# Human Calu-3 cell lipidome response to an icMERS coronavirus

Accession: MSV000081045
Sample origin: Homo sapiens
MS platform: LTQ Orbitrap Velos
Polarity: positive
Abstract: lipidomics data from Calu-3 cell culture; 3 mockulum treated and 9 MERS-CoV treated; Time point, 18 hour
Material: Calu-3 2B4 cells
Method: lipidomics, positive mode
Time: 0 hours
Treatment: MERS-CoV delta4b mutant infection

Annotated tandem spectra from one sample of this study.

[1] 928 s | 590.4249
strong (>30%): 104.1067 121.0646 [C8H9O+] 133.0859 146.9818 165.0909 [C10H13O2+] 247.2055 [C17H27O+] 291.2318 [C19H31O2+] 531.2470
medium (5-30%): 93.0692 [C7H9+] 135.0807 [C9H11O+] 147.0804 [C10H11O+] 149.0960 [C10H13O+] 163.1111 [C11H15O+] 164.9301 177.1123 198.9738 209.1171 [C12H17O3+] 220.9557 385.2738 407.2583 463.2191 503.2094
Which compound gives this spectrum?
Ion formula C31H60NO9+; adduct and structure open. Likely class: Phenol ethers.

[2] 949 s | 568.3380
strong (>30%): 104.1068 [C5H14NO+] 184.0732 [C5H15NO4P+]
medium (5-30%): 481.2294 550.3284 [C30H49NO6P+ (loss of H2O)] 568.3389 [precursor]
weak (<5%): 258.1101
Best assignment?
Lipid: LPC 22:6 (C30H50NO7P, [M+H]+). The chain is known only by its carbons and double bonds.

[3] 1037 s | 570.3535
strong (>30%): 104.1068 [C5H14NO+] 184.0733 [C5H15NO4P+]
medium (5-30%): 227.2006 [C14H27O2+] 552.3444 [C30H51NO6P+ (loss of H2O)] 570.3550 [precursor]
weak (<5%): 133.0860 175.0965 258.1100
What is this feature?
LPC 22:5, C30H52NO7P, [M+H]+; lysophosphatidylcholine by its class-specific fragments.

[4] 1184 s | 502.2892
strong (>30%): 120.9661 164.0084 [C2H8NNaO4P+] 339.2893 [C21H39O3+] 459.2477 [C21H41NaO7P+ (loss of C2H5N)]
medium (5-30%): 361.2714 [C21H38NaO3+] 502.2867 [precursor]
weak (<5%): 140.1435 145.9980 [C2H6NNaO3P+] 195.0029 [C3H9NaO6P+] 389.2897 441.2364 [C21H39NaO6P+ (loss of C2H7NO)] 443.2517
Which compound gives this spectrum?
Level 3: C23H46NO7P | [M+Na]+ | LPE 18:1 or isomer.

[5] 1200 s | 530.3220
strong (>30%): 389.3046 [C25H41O3+]
medium (5-30%): 91.0538 [C7H7+] 93.0695 [C7H9+] 95.0852 [C7H11+] 105.0695 [C8H9+] 107.0853 [C8H11+] 109.1010 [C8H13+] 119.0854 [C9H11+] 121.1010 [C9H13+] 131.0854 [C10H11+] 133.1012 [C10H13+] 135.1167 [C10H15+] 147.1169 [C11H15+] 358.3081 443.2531
weak (<5%): 149.0954 149.1329 161.1326 171.1007 175.1476 203.1801 [C15H23+] 277.1409
Best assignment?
Fragments are those of a lysophosphatidylethanolamine. Mass fits LPE 22:4, C27H48NO7P, as [M+H]+. The chain is known only by its carbons and double bonds.

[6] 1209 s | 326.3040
strong (>30%): 298.3091 [C19H40NO+ (loss of CO)]
medium (5-30%): 284.2804 308.2995 309.2876
weak (<5%): 242.2385 256.2287 270.2562
Annotation?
Ion formula C20H40NO2+; adduct and structure open.

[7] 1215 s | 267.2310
strong (>30%): 95.0853 [C7H11+] 113.0596 [C6H9O2+] 123.1168 [C9H15+] 137.1325 [C10H17+] 151.1482 [C11H19+] 179.1431 [C12H19O+ (loss of C5H12O)] 183.1379 [C11H19O2+ (loss of C6H12)] 224.9788 249.2211 [C17H29O+ (loss of H2O)] 267.2312 [precursor]
medium (5-30%): 97.1011 [C7H13+] 109.1010 [C8H13+] 121.1012 [C9H13+] 123.0805 [C8H11O+] 141.0913 [C8H13O2+] 161.1327 165.1274 [C11H17O+] 165.1637 [C12H21+] 193.1586 [C13H21O+ (loss of C4H10O)] 197.1533 [C12H21O2+ (loss of C5H10)] 221.2267 [C16H29+ (loss of CH2O2)] 231.2106 [C17H27+ (loss of 2 H2O)]
Best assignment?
Ion formula C17H31O2+; adduct and structure open.

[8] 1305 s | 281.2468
strong (>30%): 95.0853 [C7H11+] 109.1010 [C8H13+] 113.0596 [C6H9O2+] 123.1167 [C9H15+] 137.1325 [C10H17+] 151.1482 [C11H19+] 235.2421 [C17H31+ (loss of CH2O2)] 263.2368 [C18H31O+ (loss of H2O)] 281.2469 [precursor]
medium (5-30%): 97.1009 [C7H13+] 123.0803 [C8H11O+] 127.0754 [C7H11O2+] 137.0961 [C9H13O+] 141.0912 [C8H13O2+] 151.1118 [C10H15O+] 155.1068 [C9H15O2+] 165.1273 [C11H17O+] 165.1637 [C12H21+] 179.1431 [C12H19O+] 183.1379 [C11H19O2+ (loss of C7H14)] 245.2259 [C18H29+ (loss of 2 H2O)] 264.2404
Which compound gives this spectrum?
Ion formula C18H33O2+; adduct and structure open.

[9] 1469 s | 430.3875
strong (>30%): 311.2946 [C20H39O2+] 430.3885 [precursor]
weak (<5%): 412.3211
Best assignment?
Ion formula C25H52NO4+; adduct and structure open.
Ranked candidates for C25H52NO4 [M]+: bis(2-hydroxyethyl)-methyl-(2-octadecanoyloxyethyl)azanium, CCCCCCCCCCCCCCCCCC(=O)OCC[N+](C)(CCO)CCO, p=0.19; none of these, p=0.81

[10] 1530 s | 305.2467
strong (>30%): 151.0754 [C9H11O2+] 165.0910 [C10H13O2+] 175.1118 [C12H15O+] 305.2474 [precursor]
medium (5-30%): 135.0805 [C9H11O+] 149.0962 [C10H13O+] 203.1432 [C14H19O+]
weak (<5%): 107.0490 [C7H7O+] 109.1010 [C8H13+] 133.0649 147.0805 [C10H11O+] 149.0597 [C9H9O2+] 161.0960 [C11H13O+] 163.1117 [C11H15O+] 165.1638 [C12H21+] 177.1272 [C12H17O+] 179.1068 [C11H15O2+] 189.1275 [C13H17O+] 217.1588 [C15H21O+ (loss of C5H12O)] 221.1539 [C14H21O2+ (loss of C6H12)] 231.1740 [C16H23O+ (loss of C4H10O)] 287.2367 [C20H31O+ (loss of H2O)]
Best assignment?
Ion formula C20H33O2+; adduct and structure open.

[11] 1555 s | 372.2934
strong (>30%): 372.2929 [precursor]
medium (5-30%): 268.3000 [C18H38N+] 326.2874 [C20H40NS+ (loss of CH2O2)] 355.2667 [C21H39O2S+ (loss of NH3)]
weak (<5%): 95.0853 [C7H11+] 97.1009 [C7H13+] 101.0417 [C5H9S+] 109.1010 [C8H13+] 111.1166 [C8H15+] 123.1168 [C9H15+] 137.1326 [C10H17+] 145.0320 [C6H9O2S+] 195.0360 196.0396 283.2450 [C18H35S+ (loss of C3H7NO2)] 309.2614 [C20H37S+ (loss of CH5NO2)] 312.0002 330.0114
Best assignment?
Ion C21H42NO2S+, likely [M+H]+ of C21H41NO2S; structure open. Likely class: Carboxylic acids and derivatives.
Ranked candidates for C21H41NO2S [M+H]+: CCCCCCCCCCCCCCCCCC1NC(C(=O)O)CS1 (in silico), p=0.22; none of these, p=0.78

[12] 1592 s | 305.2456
strong (>30%): 175.1117 [C12H15O+] 305.2468 [precursor]
medium (5-30%): 135.0804 [C9H11O+] 151.0753 [C9H11O2+] 165.0909 [C10H13O2+]
weak (<5%): 95.0852 [C7H11+] 97.1009 [C7H13+] 107.0488 [C7H7O+] 109.1009 [C8H13+] 133.0647 [C9H9O+] 139.1484 [C10H19+] 147.0804 [C10H11O+] 149.0962 [C10H13O+] 161.0961 [C11H13O+] 165.1639 [C12H21+] 177.1273 [C12H17O+] 179.1065 [C11H15O2+] 189.1269 [C13H17O+] 203.1431 [C14H19O+] 217.1585 [C15H21O+ (loss of C5H12O)] 221.1539 287.2365 [C20H31O+ (loss of H2O)]
Which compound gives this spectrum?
Ion formula C20H33O2+; adduct and structure open.

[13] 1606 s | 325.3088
strong (>30%): 95.0853 [C7H11+] 109.1010 [C8H13+] 123.1167 [C9H15+] 325.3082 [precursor]
medium (5-30%): 97.1009 [C7H13+] 99.0799 [C6H11O+] 107.0854 [C8H11+] 111.0805 [C7H11O+] 111.1166 [C8H15+] 121.1012 [C9H13+] 125.1325 [C9H17+] 129.0908 [C7H13O2+] 135.1169 [C10H15+] 137.1325 [C10H17+] 139.1121 [C9H15O+] 149.1324 [C11H17+] 151.1483 [C11H19+] 157.1221 [C9H17O2+] 163.1485 [C12H19+] 165.1634 [C12H21+] 289.2892 [C21H37+ (loss of 2 H2O)] 307.2997 [C21H39O+ (loss of H2O)]
What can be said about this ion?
Ion C21H41O2+, likely [M+H]+ of C21H40O2; structure open.

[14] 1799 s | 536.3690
strong (>30%): 395.3536 [C25H47O3+] 518.3892
medium (5-30%): 503.1378 519.1498
weak (<5%): 280.9458 342.3977 475.2971
Best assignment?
Fragments are those of a lysophosphatidylethanolamine. Mass fits LPE 22:1, C27H54NO7P, as [M+H]+.

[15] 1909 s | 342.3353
strong (>30%): 314.3419 [C20H44NO+ (loss of CO)] 324.3262 [C21H42NO+ (loss of H2O)] 342.3368 [precursor]
weak (<5%): 296.3319
Identity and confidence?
Ion C21H44NO2+, likely [M+H]+ of C21H43NO2; structure open.

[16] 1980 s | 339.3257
strong (>30%): 95.0853 [C7H11+] 97.1010 [C7H13+] 109.1010 [C8H13+] 111.1167 [C8H15+] 121.1011 [C9H13+] 123.1166 [C9H15+] 128.9536 135.1166 [C10H15+] 137.1328 [C10H17+] 149.1325 [C11H17+] 321.3149 [C22H41O+ (loss of H2O)]
medium (5-30%): 97.0640 [C6H9O+] 107.0855 [C8H11+] 125.1331 [C9H17+] 163.1500 177.1638 [C13H21+] 206.8162 225.8758 227.9215 283.2088 303.3035 [C22H39+ (loss of 2 H2O)] 321.2744
What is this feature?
Ion C22H43O2+, likely [M+H]+ of C22H42O2; structure open.

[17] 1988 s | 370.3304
strong (>30%): 370.3321 [precursor]
medium (5-30%): 95.0853 [C7H11+] 97.1009 [C7H13+] 109.1011 [C8H13+] 111.1167 [C8H15+] 123.1168 [C9H15+] 137.1326 [C10H17+] 305.3202 323.3309 328.3211 [C20H42NO2+ (loss of C2H2O)] 334.3105 [C22H40NO+ (loss of 2 H2O)] 352.3217 [C22H42NO2+ (loss of H2O)]
weak (<5%): 99.0803 [C6H11O+] 102.0911 [C5H12NO+] 113.0961 [C7H13O+] 125.1325 [C9H17+] 127.1117 [C8H15O+] 141.1276 [C9H17O+] 165.1641 [C12H21+] 314.3419 [C20H44NO+ (loss of C2O2)] 324.3260 [C21H42NO+ (loss of CH2O2)] 339.3262
Which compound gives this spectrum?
Ion C22H44NO3+, likely [M+H]+ of C22H43NO3; structure open.

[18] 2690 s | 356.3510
strong (>30%): 326.3414 [C21H44NO+ (loss of CH2O)] 338.3420 [C22H44NO+ (loss of H2O)]
medium (5-30%): 97.1008 [C7H13+] 103.0759 [C5H11O2+] 119.9560 128.9720 256.8649 267.8560 274.1965 285.0106 286.0094 303.3024 314.3425 [C20H44NO+ (loss of C2H2O)]
Which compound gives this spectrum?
Ion formula C22H46NO2+; adduct and structure open.

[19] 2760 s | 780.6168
strong (>30%): 227.2006 [C14H27O2+] 255.2318 [C16H31O2+]
medium (5-30%): 184.0733 [C9H12O4+•]
weak (<5%): 185.0770
Annotation?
Ion C42H86NO11+, likely [M+NH4]+ of C42H82O11; structure open.
Ranked candidates for C42H82O11 [M+NH4]+: CCCCCCCCCCCCCC(=O)OCCOCCOCCOCCOCCOCCOCCOCCOC(=O)CCCCCCCCCCC (in silico), p=0.21; none of these, p=0.79

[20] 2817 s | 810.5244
strong (>30%): 184.0733 [C5H15NO4P+] 339.2893 [C21H39O3+] 625.5182
medium (5-30%): 91.0539 [C7H7+] 95.0854 [C7H11+] 105.0697 [C8H9+] 109.1011 [C8H13+] 119.0853 [C9H11+] 121.1011 [C9H13+] 133.1015 [C10H13+] 135.1167 [C10H15+] 146.9822 185.0772 203.1797 [C15H23+] 207.9981 265.2532 [C18H33O+]
weak (<5%): 93.0696 [C7H9+] 107.0855 [C8H11+] 131.0849 147.1165 374.2677 [C23H36NO3+] 393.2984
Which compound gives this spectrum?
Ion C44H77NO10P+, likely [M+H]+ of C44H76NO10P; structure open.

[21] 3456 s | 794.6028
strong (>30%): 184.0726 [C5H15NO4P+] 735.6827
medium (5-30%): 526.4740 653.7009 734.6975
weak (<5%): 508.5155
What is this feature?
ether phosphatidylcholine; PC O-38:5; C46H84NO7P; [M+H]+. Only the total of carbons and double bonds is known.

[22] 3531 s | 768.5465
strong (>30%): 120.9662 164.0085 [C2H8NNaO4P+] 605.5512 [C39H73O4+] 627.5327 [C39H72NaO4+]
medium (5-30%): 184.0734 441.2383 [C21H39NaO6P+] 725.5096 [C39H75NaO8P+ (loss of C2H5N)] 768.5521 [precursor]
weak (<5%): 95.0854 145.9979 [C2H6NNaO3P+] 146.9819 265.2527 267.2684 341.3055 443.2534 [C21H41NaO6P+] 461.2642 563.5400 645.5434 686.4414 709.5148
Best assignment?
Ion formula C41H80NNaO8P+; adduct and structure open. Likely class: Glycerophospholipids.

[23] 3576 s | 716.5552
strong (>30%): 184.0734 [C5H15NO4P+] 325.2737 [C20H37O3+] 339.2896 [C21H39O3+]
medium (5-30%): 95.0854 [C7H11+] 97.1010 [C7H13+] 109.1011 [C8H13+] 121.1012 [C9H13+] 135.1169 [C10H15+] 280.3001 [C19H38N+] 294.3157 [C20H40N+] 353.3049 [C22H41O3+] 378.2770 [C19H41NO4P+] 392.2924 [C20H43NO4P+]
weak (<5%): 107.0855 111.1168 123.1168 149.1327 [C11H17+] 163.1484 247.2424 265.2527 [C18H33O+] 311.2586 364.2615
What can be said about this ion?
Ion C40H79NO7P+, likely [M+H]+ of C40H78NO7P; structure open. Likely class: Glycerophospholipids.

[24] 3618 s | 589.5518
strong (>30%): 93.0696 [C7H9+] 95.0853 [C7H11+] 97.0645 [C6H9O+] 97.1009 [C7H13+] 107.0853 [C8H11+] 109.1010 [C8H13+] 121.1012 [C9H13+] 135.1168 [C10H15+] 279.2681 [C19H35O+] 307.2994 [C21H39O+]
medium (5-30%): 111.0803 [C7H11O+] 111.1166 [C8H15+] 123.1168 [C9H15+] 125.0962 [C8H13O+] 137.1327 [C10H17+] 149.1324 [C11H17+] 151.1483 [C11H19+] 163.1483 [C12H19+] 247.2413 [C18H31+] 265.2528 [C18H33O+] 293.2828 [C20H37O+] 571.5450 [C39H71O2+ (loss of H2O)]
Best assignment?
Ion formula C39H73O3+; adduct and structure open.

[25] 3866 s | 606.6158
strong (>30%): 266.2841 [C18H36N+] 340.3574 [C22H46NO+] 606.6172 [precursor]
medium (5-30%): 95.0853 [C7H11+] 97.1009 [C7H13+] 109.1010 [C8H13+] 284.2946 [C18H38NO+] 588.6071 [C40H78NO+ (loss of H2O)]
weak (<5%): 111.1167 [C8H15+] 123.1168 [C9H15+] 268.2996 [C18H38N+]
What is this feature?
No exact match. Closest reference: Cer 40:1;O2 ([M+H]+ 622.6133), shifted by -15.9949 (-O). Ion C40H80NO2+, neutral C40H79NO2. The scaffold is a hypothesis.
